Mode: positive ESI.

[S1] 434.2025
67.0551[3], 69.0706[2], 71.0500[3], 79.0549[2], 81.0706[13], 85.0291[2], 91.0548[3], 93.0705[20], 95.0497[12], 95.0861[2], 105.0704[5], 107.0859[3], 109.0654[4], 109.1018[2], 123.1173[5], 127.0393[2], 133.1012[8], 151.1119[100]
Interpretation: C19H32NO10+ fits the precursor and fragments; [M+NH4]+ of C19H28O10. Structure not assigned. CE 27.5.
Peaks: m/z 81.0706 C6H9+; m/z 93.0705 C7H9+; m/z 95.0497 C6H7O+; m/z 105.0704 C8H9+; m/z 109.0654 C7H9O+; m/z 123.1173 C9H15+; m/z 133.1012 C10H13+; m/z 151.1119 C10H15O+

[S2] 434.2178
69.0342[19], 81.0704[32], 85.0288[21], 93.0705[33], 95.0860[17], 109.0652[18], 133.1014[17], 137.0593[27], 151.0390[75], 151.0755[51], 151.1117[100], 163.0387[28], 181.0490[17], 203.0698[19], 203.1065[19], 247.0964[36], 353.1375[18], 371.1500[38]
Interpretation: Likely formula C23H28O7 ([M+NH4]+, ion C23H32NO7+). Confidence 0.92. CE 27.5.
Chance of each structure for C23H28O7 [M+NH4]+: Epimagnolin A, COc1ccc(C2OCC3C(c4cc(OC)c(OC)c(OC)c4)OCC23)cc1OC 0.28; something else 0.72
Peaks: m/z 69.0342 C4H5O+; m/z 81.0704 C6H9+; m/z 85.0288 C4H5O2+; m/z 93.0705 C7H9+; m/z 95.0860 C7H11+; m/z 109.0652 C7H9O+; m/z 133.1014 C10H13+; m/z 137.0593 C8H9O2+; m/z 151.0390 C8H7O3+; m/z 151.0755 C9H11O2+; m/z 151.1117 C10H15O+; m/z 163.0387 C9H7O3+; m/z 181.0490 C9H9O4+; m/z 203.0698 C12H11O3+; m/z 203.1065 C13H15O2+; m/z 247.0964 C14H15O4+; m/z 371.1500 C21H23O6+ (loss of C2H9NO)

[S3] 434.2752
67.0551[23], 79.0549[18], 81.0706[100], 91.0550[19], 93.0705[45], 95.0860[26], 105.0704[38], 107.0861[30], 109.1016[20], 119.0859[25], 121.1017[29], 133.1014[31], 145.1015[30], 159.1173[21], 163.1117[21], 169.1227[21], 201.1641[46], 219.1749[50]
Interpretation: Likely formula C21H36O8 ([M+NH4]+, ion C21H40NO8+). Class: Prenol lipids. Confidence 0.96. CE 27.5.
Peaks: m/z 67.0551 C5H7+; m/z 79.0549 C6H7+; m/z 81.0706 C6H9+; m/z 91.0550 C7H7+; m/z 93.0705 C7H9+; m/z 95.0860 C7H11+; m/z 105.0704 C8H9+; m/z 107.0861 C8H11+; m/z 109.1016 C8H13+; m/z 119.0859 C9H11+; m/z 121.1017 C9H13+; m/z 133.1014 C10H13+; m/z 145.1015 C11H13+; m/z 159.1173 C12H15+; m/z 163.1117 C11H15O+; m/z 169.1227 C10H17O2+; m/z 201.1641 C15H21+; m/z 219.1749 C15H23O+

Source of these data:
Organism listed for the study: Forsythia viridissima
Mass spectrometer: Q Exactive
Project: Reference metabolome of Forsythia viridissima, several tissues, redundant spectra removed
